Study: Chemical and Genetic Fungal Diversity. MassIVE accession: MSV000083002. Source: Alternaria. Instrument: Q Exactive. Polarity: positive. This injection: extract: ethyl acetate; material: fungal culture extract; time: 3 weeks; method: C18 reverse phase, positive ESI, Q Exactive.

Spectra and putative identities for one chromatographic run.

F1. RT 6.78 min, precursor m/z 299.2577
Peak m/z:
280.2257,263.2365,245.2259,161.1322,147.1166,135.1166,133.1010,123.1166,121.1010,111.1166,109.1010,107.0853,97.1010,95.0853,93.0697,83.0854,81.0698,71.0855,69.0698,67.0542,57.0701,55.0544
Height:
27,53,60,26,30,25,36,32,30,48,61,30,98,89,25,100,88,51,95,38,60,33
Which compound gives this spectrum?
The ion is C18H35O3+.
Annotated peaks: m/z 55.0544 C4H7+ | m/z 57.0701 C4H9+ | m/z 67.0542 C5H7+ | m/z 69.0698 C5H9+ | m/z 71.0855 C5H11+ | m/z 81.0698 C6H9+ | m/z 83.0854 C6H11+ | m/z 93.0697 C7H9+ | m/z 95.0853 C7H11+ | m/z 97.1010 C7H13+ | m/z 107.0853 C8H11+ | m/z 109.1010 C8H13+ | m/z 111.1166 C8H15+ | m/z 123.1166 C9H15+ | m/z 133.1010 C10H13+ | m/z 135.1166 C10H15+ | m/z 147.1166 C11H15+ | m/z 161.1322 C12H17+ | m/z 245.2259 C18H29+ (3 H2O lost) | m/z 263.2365 C18H31O+ (2 H2O lost)

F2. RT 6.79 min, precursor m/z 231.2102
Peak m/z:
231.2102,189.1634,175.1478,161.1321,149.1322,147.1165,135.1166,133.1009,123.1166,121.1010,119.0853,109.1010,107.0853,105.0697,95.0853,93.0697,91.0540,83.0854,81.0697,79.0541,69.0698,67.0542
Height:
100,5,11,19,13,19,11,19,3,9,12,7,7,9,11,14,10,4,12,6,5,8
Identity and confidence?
The ion is C17H27+.
Annotated peaks: m/z 67.0542 C5H7+ | m/z 69.0698 C5H9+ | m/z 79.0541 C6H7+ | m/z 81.0697 C6H9+ | m/z 83.0854 C6H11+ | m/z 91.0540 C7H7+ | m/z 93.0697 C7H9+ | m/z 95.0853 C7H11+ | m/z 105.0697 C8H9+ | m/z 107.0853 C8H11+ | m/z 109.1010 C8H13+ | m/z 119.0853 C9H11+ | m/z 123.1166 C9H15+ | m/z 133.1009 C10H13+ (C7H14 lost) | m/z 135.1166 C10H15+ (C7H12 lost) | m/z 147.1165 C11H15+ (C6H12 lost) | m/z 149.1322 C11H17+ (C6H10 lost) | m/z 161.1321 C12H17+ (C5H10 lost) | m/z 175.1478 C13H19+ (C4H8 lost) | m/z 189.1634 C14H21+ (C3H6 lost) | m/z 231.2102 precursor

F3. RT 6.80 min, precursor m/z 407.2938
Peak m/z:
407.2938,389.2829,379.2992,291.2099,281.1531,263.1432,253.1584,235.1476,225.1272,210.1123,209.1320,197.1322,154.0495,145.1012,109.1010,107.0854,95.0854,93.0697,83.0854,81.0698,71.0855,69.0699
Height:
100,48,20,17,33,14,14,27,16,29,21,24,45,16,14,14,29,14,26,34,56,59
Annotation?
Precursor ion composition C28H39O2+; no structure assigned.
Annotated peaks: m/z 69.0699 C5H9+ | m/z 71.0855 C5H11+ | m/z 81.0698 C6H9+ | m/z 83.0854 C6H11+ | m/z 93.0697 C7H9+ | m/z 95.0854 C7H11+ | m/z 107.0854 C8H11+ | m/z 109.1010 C8H13+ | m/z 145.1012 C11H13+ | m/z 197.1322 C15H17+ | m/z 209.1320 C16H17+ | m/z 225.1272 C16H17O+ | m/z 235.1476 C18H19+ | m/z 253.1584 C18H21O+ | m/z 263.1432 C19H19O+ | m/z 281.1531 C19H21O2+ | m/z 291.2099 C22H27+ | m/z 379.2992 C27H39O+ (CO lost) | m/z 389.2829 C28H37O+ (H2O lost) | m/z 407.2938 precursor

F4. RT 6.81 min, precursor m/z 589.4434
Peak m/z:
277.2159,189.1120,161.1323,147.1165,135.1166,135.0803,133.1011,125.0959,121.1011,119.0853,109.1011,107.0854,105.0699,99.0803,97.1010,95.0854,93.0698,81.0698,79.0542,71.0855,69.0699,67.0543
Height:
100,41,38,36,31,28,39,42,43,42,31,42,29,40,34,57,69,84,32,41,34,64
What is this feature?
The ion is C36H61O6+.
Annotated peaks: m/z 67.0543 C5H7+ | m/z 69.0699 C5H9+ | m/z 71.0855 C5H11+ | m/z 79.0542 C6H7+ | m/z 81.0698 C6H9+ | m/z 93.0698 C7H9+ | m/z 95.0854 C7H11+ | m/z 97.1010 C7H13+ | m/z 99.0803 C6H11O+ | m/z 105.0699 C8H9+ | m/z 107.0854 C8H11+ | m/z 109.1011 C8H13+ | m/z 119.0853 C9H11+ | m/z 125.0959 C8H13O+ | m/z 133.1011 C10H13+ | m/z 135.0803 C9H11O+ | m/z 135.1166 C10H15+ | m/z 147.1165 C11H15+ | m/z 161.1323 C12H17+ | m/z 189.1120 C9H17O4+ | m/z 277.2159 C18H29O2+

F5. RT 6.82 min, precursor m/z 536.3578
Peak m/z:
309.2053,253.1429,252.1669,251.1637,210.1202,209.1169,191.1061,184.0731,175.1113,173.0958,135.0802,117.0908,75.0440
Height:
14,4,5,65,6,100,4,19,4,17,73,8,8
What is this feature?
Likely formula C30H46O7 ([M+NH4]+, ion C30H50NO7+).
Annotated peaks: m/z 75.0440 C3H7O2+ | m/z 117.0908 C6H13O2+ | m/z 135.0802 C9H11O+ | m/z 173.0958 C12H13O+ | m/z 184.0731 C9H12O4+• | m/z 191.1061 C12H15O2+ | m/z 209.1169 C12H17O3+ | m/z 251.1637 C15H23O3+ | m/z 309.2053 C18H29O4+

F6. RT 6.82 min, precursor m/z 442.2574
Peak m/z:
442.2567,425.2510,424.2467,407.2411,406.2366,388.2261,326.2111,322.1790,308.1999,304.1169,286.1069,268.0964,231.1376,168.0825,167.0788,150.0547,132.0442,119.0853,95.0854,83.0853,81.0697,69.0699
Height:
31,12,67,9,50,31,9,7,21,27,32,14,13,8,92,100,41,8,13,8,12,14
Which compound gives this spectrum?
The ion is C26H36NO5+.
Annotated peaks: m/z 69.0699 C5H9+ | m/z 81.0697 C6H9+ | m/z 83.0853 C6H11+ | m/z 95.0854 C7H11+ | m/z 119.0853 C9H11+ | m/z 132.0442 C8H6NO+ | m/z 150.0547 C8H8NO2+ | m/z 231.1376 C15H19O2+ | m/z 268.0964 C16H14NO3+ | m/z 286.1069 C16H16NO4+ | m/z 304.1169 C16H18NO5+ | m/z 308.1999 C21H26NO+ | m/z 322.1790 C21H24NO2+ | m/z 326.2111 C21H28NO2+ | m/z 388.2261 C26H30NO2+ (3 H2O lost) | m/z 406.2366 C26H32NO3+ (2 H2O lost) | m/z 424.2467 C26H34NO4+ (H2O lost) | m/z 442.2567 precursor

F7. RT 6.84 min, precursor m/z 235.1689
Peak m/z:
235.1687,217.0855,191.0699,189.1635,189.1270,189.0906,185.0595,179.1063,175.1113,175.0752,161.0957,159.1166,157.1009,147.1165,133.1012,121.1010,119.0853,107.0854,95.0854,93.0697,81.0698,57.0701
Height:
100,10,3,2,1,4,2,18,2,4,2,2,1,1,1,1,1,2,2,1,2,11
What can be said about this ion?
Likely formula C15H22O2 ([M+H]+, ion C15H23O2+).
Candidates for C15H22O2 [M+H]+, with the chance of each: 0.38 3,5-Ditert-butyl-4-hydroxybenzaldehyde, CC(C)(C)c1cc(C=O)cc(C(C)(C)C)c1O | 0.19 3,5-Di-tert-butylsalicylaldehyde, CC(C)(C)c1cc(C=O)c(O)c(C(C)(C)C)c1 | 0.04 3,5-Di-tert-butylbenzoic acid, CC(C)(C)c1cc(C(=O)O)cc(C(C)(C)C)c1 | 0.39 none of these
Annotated peaks: m/z 57.0701 C4H9+ | m/z 81.0698 C6H9+ | m/z 93.0697 C7H9+ | m/z 95.0854 C7H11+ | m/z 107.0854 C8H11+ | m/z 119.0853 C9H11+ | m/z 133.1012 C10H13+ | m/z 147.1165 C11H15+ (C4H8O2 lost) | m/z 157.1009 C12H13+ (C3H10O2 lost) | m/z 159.1166 C12H15+ (C3H8O2 lost) | m/z 161.0957 C11H13O+ (C4H10O lost) | m/z 175.1113 C12H15O+ (C3H8O lost) | m/z 179.1063 C11H15O2+ (C4H8 lost) | m/z 189.1270 C13H17O+ (C2H6O lost) | m/z 189.1635 C14H21+ (CH2O2 lost) | m/z 235.1687 precursor

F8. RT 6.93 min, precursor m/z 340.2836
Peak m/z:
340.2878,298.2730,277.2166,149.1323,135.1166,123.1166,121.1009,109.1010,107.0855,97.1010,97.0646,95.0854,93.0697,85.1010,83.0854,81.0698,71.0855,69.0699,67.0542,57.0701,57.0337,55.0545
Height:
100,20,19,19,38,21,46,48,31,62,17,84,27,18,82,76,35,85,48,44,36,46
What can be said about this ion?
Unassigned.

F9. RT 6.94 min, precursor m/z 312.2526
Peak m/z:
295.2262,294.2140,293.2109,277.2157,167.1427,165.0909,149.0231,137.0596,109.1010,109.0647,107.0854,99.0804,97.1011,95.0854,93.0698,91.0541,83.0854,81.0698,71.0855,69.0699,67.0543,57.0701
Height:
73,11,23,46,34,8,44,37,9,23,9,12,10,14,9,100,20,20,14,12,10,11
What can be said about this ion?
The ion is C18H34NO3+.
Annotated peaks: m/z 57.0701 C4H9+ | m/z 67.0543 C5H7+ | m/z 69.0699 C5H9+ | m/z 71.0855 C5H11+ | m/z 81.0698 C6H9+ | m/z 83.0854 C6H11+ | m/z 91.0541 C7H7+ | m/z 93.0698 C7H9+ | m/z 95.0854 C7H11+ | m/z 97.1011 C7H13+ | m/z 99.0804 C6H11O+ | m/z 107.0854 C8H11+ | m/z 109.0647 C7H9O+ | m/z 109.1010 C8H13+ | m/z 137.0596 C8H9O2+ | m/z 165.0909 C10H13O2+ | m/z 167.1427 C11H19O+ | m/z 277.2157 C18H29O2+ (H2O + NH3 lost) | m/z 295.2262 C18H31O3+ (NH3 lost)

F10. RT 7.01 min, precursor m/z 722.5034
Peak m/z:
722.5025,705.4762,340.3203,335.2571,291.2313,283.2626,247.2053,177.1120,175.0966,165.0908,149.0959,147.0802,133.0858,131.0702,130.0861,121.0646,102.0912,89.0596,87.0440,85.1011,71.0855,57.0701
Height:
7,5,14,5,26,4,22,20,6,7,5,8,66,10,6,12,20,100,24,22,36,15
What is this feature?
The ion is C37H72NO12+.
Annotated peaks: m/z 57.0701 C4H9+ | m/z 71.0855 C5H11+ | m/z 85.1011 C6H13+ | m/z 87.0440 C4H7O2+ | m/z 89.0596 C4H9O2+ | m/z 121.0646 C8H9O+ | m/z 131.0702 C6H11O3+ | m/z 133.0858 C6H13O3+ | m/z 147.0802 C10H11O+ | m/z 149.0959 C10H13O+ | m/z 165.0908 C10H13O2+ | m/z 175.0966 C8H15O4+ | m/z 177.1120 C8H17O4+ | m/z 247.2053 C17H27O+ | m/z 283.2626 C18H35O2+ | m/z 291.2313 C19H31O2+ | m/z 335.2571 C21H35O3+ | m/z 340.3203 C21H42NO2+ | m/z 705.4762 C37H69O12+ (NH3 lost) | m/z 722.5025 precursor

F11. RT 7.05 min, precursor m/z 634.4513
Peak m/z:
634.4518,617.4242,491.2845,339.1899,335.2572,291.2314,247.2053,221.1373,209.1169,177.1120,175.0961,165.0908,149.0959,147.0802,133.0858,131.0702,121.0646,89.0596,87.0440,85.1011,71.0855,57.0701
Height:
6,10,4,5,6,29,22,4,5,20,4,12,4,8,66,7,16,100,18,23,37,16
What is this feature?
Level 2: Nonoxynol-9 | C33H60O10 | [M+NH4]+ | C(COCCOCCOCCOCCOCCOCCO)OCCOCCOc1ccc(CCCCCCCCC)cc1 Regioisomers cannot be ruled out by MS2.
Annotated peaks: m/z 57.0701 C4H9+ (piece *CCCC) | m/z 71.0855 C5H11+ (piece *CCCCC) | m/z 85.1011 C6H13+ (piece *CCCCCC) | m/z 87.0440 C4H7O2+ | m/z 89.0596 C4H9O2+ (piece *CCOCCO) | m/z 121.0646 C8H9O+ | m/z 131.0702 C6H11O3+ | m/z 133.0858 C6H13O3+ (piece *CCOCCOCCO) | m/z 147.0802 C10H11O+ | m/z 149.0959 C10H13O+ | m/z 165.0908 C10H13O2+ | m/z 175.0961 C8H15O4+ | m/z 177.1120 C8H17O4+ (piece *CCOCCOCCOCCO) | m/z 209.1169 C12H17O3+ | m/z 221.1373 C10H21O5+ (piece *CCOCCOCCOCCOCCO) | m/z 247.2053 C17H27O+ (piece *CCOc1ccc(CCCCCCCCC)cc1) | m/z 291.2314 C19H31O2+ (piece *CCOCCOc1ccc(CCCCCCCCC)cc1) | m/z 335.2572 C21H35O3+ (piece *CCOCCOCCOc1ccc(CCCCCCCCC)cc1) | m/z 491.2845 C24H43O10+ (piece *c1ccc(OCCOCCOCCOCCOCCOCCOCCOCCOCCO)cc1) | m/z 617.4242 C33H61O10+ (NH3 lost) | m/z 634.4518 precursor

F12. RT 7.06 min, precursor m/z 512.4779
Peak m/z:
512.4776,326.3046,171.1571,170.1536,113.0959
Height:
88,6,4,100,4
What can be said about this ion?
Best ion formula, uncertain: C30H62N3O3+.
Annotated peaks: m/z 113.0959 C7H13O+ | m/z 170.1536 C10H20NO+ | m/z 326.3046 C20H40NO2+ | m/z 512.4776 precursor
